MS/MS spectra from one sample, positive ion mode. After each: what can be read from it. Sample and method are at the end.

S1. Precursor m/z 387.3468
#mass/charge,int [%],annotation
57.073,3,
71.088,3,
81.072,2,
85.102,2,
95.086,2,
97.102,1,
109.103,1,
195.036,1,
277.290,2,
295.301,15,C20H39O+ loss of C3H8O3
313.311,5,C20H41O2+ loss of C3H6O2
368.178,1,
369.338,100,C23H45O3+ loss of H2O
387.349,15,C23H47O4+ (precursor)
The ion is C23H47O4+. Likely class: Glycerolipids. Estimated probability 1.00. Observed at 4.6 min.

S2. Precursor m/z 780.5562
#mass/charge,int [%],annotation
86.098,1,
184.073,33,C5H15NO4P+
494.324,1,
526.329,1,
597.485,1,
778.089,4,
780.554,100,C44H79NO8P+ (precursor)
Level 3: PC 36:5 | C44H78NO8P | [M+H]+. Observed at 5.7 min.

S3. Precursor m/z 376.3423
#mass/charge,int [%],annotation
57.073,4,
71.088,4,
81.071,2,
85.103,3,
95.087,4,C7H11+
97.102,2,
109.102,3,
123.117,2,
249.259,3,
267.269,32,C18H35O+ loss of C3H11NO3
285.280,9,C18H37O2+ loss of C3H9NO2
341.307,100,C21H41O3+ loss of H2O + NH3
359.317,52,C21H43O4+ loss of NH3
376.344,8,C21H46NO4+ (precursor)
Likely formula C21H42O4 ([M+NH4]+, ion C21H46NO4+). Likely class: Glycerolipids. Estimated probability 1.00. Observed at 3.6 min.

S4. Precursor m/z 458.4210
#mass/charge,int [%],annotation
156.138,3,C9H18NO+
174.149,13,C9H20NO2+
325.311,13,C21H41O2+ loss of C6H15NO2
440.412,1,C27H54NO3+ loss of H2O
458.422,100,C27H56NO4+ (precursor)
Likely formula C27H55NO4 ([M+H]+, ion C27H56NO4+). Likely class: Fatty Acyls. Estimated probability 0.94. Observed at 5.2 min.
Possible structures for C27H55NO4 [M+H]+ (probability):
  CCCCCCCCCCCCCCCCCC(=O)OC(C)CN(CC(C)O)CC(C)O (in silico) 0.10
  none of these 0.90

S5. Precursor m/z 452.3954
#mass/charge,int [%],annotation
89.061,12,
133.086,14,
151.096,3,
177.112,7,
195.123,3,
239.150,100,C10H23O6+
435.370,44,C24H51O6+ loss of NH3
452.397,79,C24H54NO6+ (precursor)
Likely formula C24H50O6 ([M+NH4]+, ion C24H54NO6+). Likely class: Organooxygen compounds. Estimated probability 0.98. Observed at 2.6 min.
Possible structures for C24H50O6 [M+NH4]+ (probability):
  CCCCCCCCCCCCCCOCCOCCOCCOCCOCCO 0.43
  CCCCCCCCCCCCC(C)OCCOCCOCCOCCOCCO (in silico) 0.05
  none of these 0.52

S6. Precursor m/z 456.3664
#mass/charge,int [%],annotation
315.305,16,C23H39+ loss of C3H11NO5
317.321,6,C23H41+ loss of C3H9NO5
333.317,33,C23H41O+ loss of C3H9NO4
335.332,6,C23H43O+ loss of C3H7NO4
343.299,3,
351.327,45,C23H43O2+ loss of C3H7NO3
361.312,14,C24H41O2+ loss of C2H9NO3
377.341,3,
379.322,8,C24H43O3+ loss of C2H7NO2
395.350,8,C25H47O3+ loss of CH3NO2
421.332,7,C26H45O4+ loss of H2O + NH3
430.391,4,
439.343,100,C26H47O5+ loss of NH3
456.369,27,C26H50NO5+ (precursor)
Likely formula C26H46O5 ([M+NH4]+, ion C26H50NO5+). Estimated probability 0.98. Observed at 4.0 min.
Possible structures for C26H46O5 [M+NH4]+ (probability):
  CCCCCCCCCCCCCCCCCC=C1CC(CO)(COC(C)=O)OC1=O 0.46
  none of these 0.54

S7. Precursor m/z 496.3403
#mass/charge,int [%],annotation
86.098,2,
104.108,10,C5H14NO+
125.001,1,
166.063,1,
184.074,46,C5H15NO4P+
258.111,2,
313.277,4,
339.291,2,C21H39O3+ loss of C3H12NO4P
419.258,1,
473.346,1,
478.332,21,C24H49NO6P+ loss of H2O
480.313,1,
494.776,2,
496.342,100,C24H51NO7P+ (precursor)
lysophosphatidylcholine; LPC 16:0; C24H50NO7P; [M+H]+. Branching and the place of the chain on the backbone are not determined. Observed at 1.8 min.

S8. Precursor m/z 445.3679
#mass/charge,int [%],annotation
139.075,16,C8H11O2+
151.075,4,
163.148,5,C12H19+
165.054,3,C9H9O3+
165.091,4,C10H13O2+
193.087,5,C11H13O3+
221.119,4,C13H17O3+
289.290,9,C21H37+ loss of C8H12O3
307.302,14,C21H39O+ loss of C8H10O2
399.366,3,C28H47O+ loss of CH2O2
403.363,3,
417.374,9,C28H49O2+ loss of CO
427.359,12,C29H47O2+ loss of H2O
445.368,100,C29H49O3+ (precursor)
The ion is C29H49O3+. Estimated probability 0.98. Observed at 5.5 min.

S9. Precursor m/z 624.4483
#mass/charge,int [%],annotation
141.019,2,
165.091,44,C10H13O2+
184.073,5,
218.024,1,
327.291,2,
415.213,3,
429.381,1,
430.033,1,
431.391,100,C29H51O2+ loss of C6H11NO6
455.336,15,C26H47O6+ loss of C9H15NO2
534.388,2,
552.404,25,C35H54NO4+ loss of H8O4
607.423,12,C35H59O8+ loss of NH3
624.449,43,C35H62NO8+ (precursor)
The ion is C35H62NO8+. Likely class: Prenol lipids. Estimated probability 1.00. Observed at 3.2 min.

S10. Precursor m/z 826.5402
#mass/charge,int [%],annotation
146.981,1,
184.074,6,
621.488,1,
632.175,1,
643.472,14,
754.542,17,
767.464,16,C43H69NaO8P+ loss of C3H9N
808.589,13,
823.925,1,
826.541,100,C46H78NNaO8P+ (precursor)
Likely formula C46H78NO8P ([M+Na]+, ion C46H78NNaO8P+). Likely class: Glycerophospholipids. Estimated probability 0.92. Observed at 5.6 min.

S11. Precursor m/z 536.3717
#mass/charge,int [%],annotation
104.107,2,C5H14NO+
184.074,29,C5H15NO4P+
284.180,1,
285.182,1,
353.304,1,
443.335,39,
451.218,1,
459.292,1,
467.387,1,
484.410,4,
518.364,7,C27H53NO6P+ loss of H2O
520.342,17,C26H51NO7P+ loss of CH4
520.458,6,
536.373,100,C27H55NO7P+ (precursor)
lysophosphatidylcholine; LPC 19:1; C27H54NO7P; [M+H]+. The chain is known only by its carbons and double bonds. Observed at 2.2 min.

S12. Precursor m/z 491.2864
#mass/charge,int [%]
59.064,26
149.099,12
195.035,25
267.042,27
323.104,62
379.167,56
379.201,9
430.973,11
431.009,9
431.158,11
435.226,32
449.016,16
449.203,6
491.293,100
Not annotated. Observed at 4.9 min.

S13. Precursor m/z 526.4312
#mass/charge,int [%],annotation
89.061,4,
133.086,6,
177.112,6,
221.139,2,
239.150,2,
283.176,2,
327.203,51,C14H31O8+ loss of C13H29N
453.124,2,
509.188,5,
509.406,11,C27H57O8+ loss of NH3
523.362,10,
523.431,1,
524.774,1,
526.433,100,C27H60NO8+ (precursor)
Likely formula C27H56O8 ([M+NH4]+, ion C27H60NO8+). Likely class: Organooxygen compounds. Estimated probability 0.91. Observed at 2.1 min.

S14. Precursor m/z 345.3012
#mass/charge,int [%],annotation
57.073,5,
71.087,5,
81.071,2,
83.087,2,
85.103,3,
95.087,4,C7H11+
97.102,2,
109.102,2,
235.243,2,
253.254,23,C17H33O+ loss of C3H8O3
271.264,6,C17H35O2+ loss of C3H6O2
283.265,24,C18H35O2+ loss of C2H6O2
327.291,100,C20H39O3+ loss of H2O
345.301,16,C20H41O4+ (precursor)
The ion is C20H41O4+. Likely class: Glycerolipids. Estimated probability 1.00. Observed at 3.2 min.

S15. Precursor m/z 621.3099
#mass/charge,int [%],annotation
215.143,2,C15H19O+
223.053,6,C11H12O3P+
271.207,4,C19H27O+
279.116,6,C15H20O3P+
297.127,1,
335.179,6,
397.062,2,C17H19O7P2+
433.156,2,C19H31O7P2+ loss of C14H20
453.125,10,C21H27O7P2+ loss of C12H24
509.188,32,C25H35O7P2+ loss of C8H16
527.373,1,
565.251,22,C29H43O7P2+ loss of C4H8
619.353,1,
621.313,100,C33H51O7P2+ (precursor)
Likely formula C33H50O7P2 ([M+H]+, ion C33H51O7P2+). Likely class: Benzene and substituted derivatives. Estimated probability 0.93. Observed at 4.8 min.
Possible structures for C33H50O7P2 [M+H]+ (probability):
  CC(C)(C)c1ccc(OP2OCC3(CO2)COP(=O)(Oc2ccc(C(C)(C)C)cc2C(C)(C)C)OC3)c(C(C)(C)C)c1 0.30
  CC(C)(C)c1ccc(OP2(=O)OCC3(CO2)COP(=O)(c2ccc(C(C)(C)C)cc2C(C)(C)C)OC3)c(C(C)(C)C)c1 (in silico) 0.04
  none of these 0.66

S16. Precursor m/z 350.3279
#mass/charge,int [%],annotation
57.072,1,
89.061,12,
133.087,2,
151.097,100,C6H15O4+ loss of C13H29N
295.194,1,
301.135,1,
301.212,20,
301.294,3,
313.206,8,
331.223,1,
333.302,22,C19H41O4+ loss of NH3
350.328,12,C19H44NO4+ (precursor)
Likely formula C19H40O4 ([M+NH4]+, ion C19H44NO4+). Likely class: Organooxygen compounds. Estimated probability 0.97. Observed at 2.3 min.
Possible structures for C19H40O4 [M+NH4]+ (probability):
  2-[2-(2-tridecoxyethoxy)ethoxy]ethanol, CCCCCCCCCCCCCOCCOCCOCCO 0.50
  none of these 0.50

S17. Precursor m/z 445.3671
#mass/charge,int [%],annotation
137.059,5,C8H9O2+
151.075,4,C9H11O2+
165.090,4,C10H13O2+
177.092,3,C11H13O2+
179.070,6,C10H11O3+
193.123,4,C12H17O2+
207.138,4,C13H19O2+
385.348,15,C27H45O+ loss of C2H4O2
399.364,11,C28H47O+ loss of CH2O2
403.360,15,C27H47O2+ loss of C2H2O
409.334,9,
417.375,26,C28H49O2+ loss of CO
427.360,14,C29H47O2+ loss of H2O
445.369,100,C29H49O3+ (precursor)
The ion is C29H49O3+. Likely class: Prenol lipids. Estimated probability 0.97. Observed at 4.9 min.

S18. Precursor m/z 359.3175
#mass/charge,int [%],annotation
57.073,3,
71.087,3,
81.071,2,
83.087,1,
85.102,2,
95.087,3,
97.102,1,
109.102,2,
123.117,1,
249.258,2,
267.269,19,C18H35O+ loss of C3H8O3
285.279,6,C18H37O2+ loss of C3H6O2
341.306,100,C21H41O3+ loss of H2O
359.316,13,C21H43O4+ (precursor)
The ion is C21H43O4+. Likely class: Glycerolipids. Estimated probability 1.00. Observed at 3.5 min.

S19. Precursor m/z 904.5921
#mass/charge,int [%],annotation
341.306,6,C21H41O3+
625.554,1,
627.535,100,C41H71O4+
806.574,2,
887.570,20,C47H84O13P+ loss of NH3
904.593,16,C47H87NO13P+ (precursor)
Lipid: PI 38:4 (C47H83O13P, [M+NH4]+). Only the total of carbons and double bonds is known. Observed at 5.9 min.

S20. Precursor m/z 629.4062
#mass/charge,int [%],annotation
165.091,35,C10H13O2+
184.073,1,
199.021,3,
327.299,1,
429.381,2,
431.389,100,
455.337,8,
552.404,13,
607.424,13,
624.406,1,
624.449,44,
629.406,48,C35H58NaO8+ (precursor)
Likely formula C35H58O8 ([M+Na]+, ion C35H58NaO8+). Likely class: Prenol lipids. This ion alone may not settle the call. Estimated probability 0.91. Observed at 3.2 min.

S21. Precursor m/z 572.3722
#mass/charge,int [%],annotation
104.108,2,C5H14NO+
184.074,28,C5H15NO4P+
339.290,1,
425.267,1,
469.293,5,
478.331,1,
504.349,1,
507.357,1,
525.365,15,
528.320,3,C28H49O7P+•
528.365,11,
554.362,6,C30H53NO6P+ loss of H2O
570.565,1,
572.373,100,C30H55NO7P+ (precursor)
[M+H]+ of LPC 22:4, C30H54NO7P (rule-based lipid annotation). Observed at 1.8 min.

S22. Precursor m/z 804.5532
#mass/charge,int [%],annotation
146.982,1,C2H5NaO4P+
184.073,2,
445.370,1,
599.505,3,
621.488,17,
745.481,20,C41H71NaO8P+ loss of C3H9N
802.013,1,
804.555,100,C44H80NNaO8P+ (precursor)
Likely formula C44H80NO8P ([M+Na]+, ion C44H80NNaO8P+). Likely class: Glycerophospholipids. Estimated probability 0.91. Observed at 5.9 min.

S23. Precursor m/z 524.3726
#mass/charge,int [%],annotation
86.098,3,
104.108,2,
125.001,2,
184.073,100,C5H15NO4P+
313.208,1,
341.306,2,
489.227,3,
506.363,14,C26H53NO6P+ loss of H2O
522.717,3,
524.372,95,C26H55NO7P+ (precursor)
The ion is C26H55NO7P+. Likely class: Glycerophospholipids. Estimated probability 1.00. Observed at 2.3 min.

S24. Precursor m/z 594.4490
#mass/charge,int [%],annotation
184.075,18,C5H15NO4P+
224.057,3,
280.121,3,
397.389,7,
453.122,6,
454.127,9,
509.185,13,
510.191,27,
565.249,14,
566.256,38,
566.460,25,C30H65NO6P+ loss of CO
576.442,8,C31H63NO6P+ loss of H2O
587.393,46,
594.453,100,C31H65NO7P+ (precursor)
Level 3: LPC 23:0 | C31H64NO7P | [M+H]+. The spectrum gives chain length, not branching or attachment site. Observed at 4.7 min.

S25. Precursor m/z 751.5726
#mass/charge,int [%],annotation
184.074,3,
528.517,1,
568.508,20,
692.502,32,C38H72NNaO6P+ loss of C3H9N
729.595,3,
749.196,1,
751.575,100,C41H81N2NaO6P+ (precursor)
[M+Na]+ of SM 36:2;O2, C41H81N2O6P. Estimated probability 0.97. Observed at 6.0 min.

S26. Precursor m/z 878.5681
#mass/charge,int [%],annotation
184.073,14,C5H15NO4P+
327.291,2,C20H39O3+
601.515,1,
613.520,27,C40H69O4+
643.473,4,
695.496,1,
767.464,5,C45H68O8P+ loss of C7H13N
808.594,3,
814.517,1,C50H73NO6P+ loss of C2H8O2
826.541,27,C48H77NO8P+ loss of C4H4
873.477,1,
873.562,12,
875.781,1,
878.571,100,C52H81NO8P+ (precursor)
PC 44:12, C52H80NO8P, [M+H]+; phosphatidylcholine by its class-specific fragments. Only the total of carbons and double bonds is known. Observed at 5.6 min.

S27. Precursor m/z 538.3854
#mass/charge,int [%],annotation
104.108,2,C5H14NO+
184.073,20,C5H15NO4P+
195.036,1,
258.112,1,
294.316,3,C20H40N+
312.328,1,C20H42NO+
355.319,1,
371.055,1,
448.322,1,C23H47NO5P+ loss of C4H10O2
466.330,10,C23H49NO6P+ loss of C4H8O
478.253,2,
520.378,7,C27H55NO6P+ loss of H2O
536.687,1,
538.388,100,C27H57NO7P+ (precursor)
LPC 19:0, C27H56NO7P, [M+H]+; lysophosphatidylcholine by its class-specific fragments. Observed at 2.9 min.

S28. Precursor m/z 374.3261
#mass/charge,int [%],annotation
95.086,3,
121.102,3,
135.117,7,C10H15+
149.133,6,C11H17+
151.149,3,
163.149,3,
165.164,3,
247.243,35,C18H31+ loss of C3H13NO4
265.253,93,C18H33O+ loss of C3H11NO3
269.004,6,
283.264,12,C18H35O2+ loss of C3H9NO2
339.290,96,C21H39O3+ loss of H2O + NH3
357.302,100,C21H41O4+ loss of NH3
374.327,16,C21H44NO4+ (precursor)
[M+NH4]+ of MG 18:1, C21H40O4. Estimated probability 0.90. Observed at 3.1 min.

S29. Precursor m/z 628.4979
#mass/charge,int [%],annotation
89.061,7,
104.108,42,
105.111,7,
133.087,10,C6H13O3+
177.112,14,C8H17O4+
221.140,5,C10H21O5+
371.228,5,C16H35O9+
415.255,100,C18H39O10+
465.237,15,
487.282,25,
546.354,60,
568.336,8,
611.473,14,C32H67O10+ loss of NH3
626.503,7,
The ion is C32H70NO10+. Estimated probability 0.92. Observed at 2.4 min.

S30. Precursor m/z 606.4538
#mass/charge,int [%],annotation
104.107,1,C5H14NO+
184.073,13,C5H15NO4P+
217.019,1,
352.253,1,
412.052,1,
423.385,1,C27H51O3+ loss of C5H14NO4P
562.425,1,C30H61NO6P+ loss of C2H4O
580.434,14,C30H63NO7P+ loss of C2H2
588.443,8,C32H63NO6P+ loss of H2O
604.540,1,
606.452,100,C32H65NO7P+ (precursor)
Level 3: LPC 24:1 | C32H64NO7P | [M+H]+. Observed at 4.3 min.

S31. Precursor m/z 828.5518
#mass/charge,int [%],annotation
146.982,1,
623.506,2,
645.488,17,
769.482,22,C43H71NaO8P+ loss of C3H9N
770.573,1,
788.536,1,
825.932,1,
826.580,4,
828.555,100,C46H80NNaO8P+ (precursor)
Likely formula C46H80NO8P ([M+Na]+, ion C46H80NNaO8P+). Likely class: Glycerophospholipids. Estimated probability 0.92. Observed at 6.0 min.

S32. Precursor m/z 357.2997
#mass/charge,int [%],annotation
69.072,3,
81.071,2,
83.087,3,
95.086,3,
121.102,3,
135.117,7,C10H15+
149.133,5,C11H17+
163.148,3,
165.165,3,
247.243,29,C18H31+ loss of C3H10O4
265.254,59,C18H33O+ loss of C3H8O3
283.264,9,C18H35O2+ loss of C3H6O2
339.292,100,C21H39O3+ loss of H2O
357.301,51,C21H41O4+ (precursor)
[M+H]+ of MG 18:1, C21H40O4. Estimated probability 0.96. Observed at 2.8 min.

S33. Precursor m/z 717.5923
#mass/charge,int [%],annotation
165.091,2,
184.073,60,C5H15NO4P+
195.037,1,
199.117,1,
205.122,1,
401.351,1,
427.363,3,
429.374,25,
483.391,9,C24H56N2O5P+
516.507,1,
640.510,1,
699.583,6,C40H80N2O5P+ loss of H2O
715.328,1,
717.594,100,C40H82N2O6P+ (precursor)
SM 35:1;O2, C40H81N2O6P, [M+H]+; sphingomyelin by its class-specific fragments. Only the total of carbons and double bonds is known. Observed at 5.7 min.

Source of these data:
Source: Mus musculus
Study design: Agouti mouse dams were fed control, Mediterranean or western diets before and during pregnancy and lactation. Plasma lipidomics of offspring at about 10 months of age tests whether prenatal diet changes lipid composition and metabolic risk.
Run details: time: 10.4 months of age; material: plasma; method: QTOF positive mode; treatment: western diet (maternal)
Dataset: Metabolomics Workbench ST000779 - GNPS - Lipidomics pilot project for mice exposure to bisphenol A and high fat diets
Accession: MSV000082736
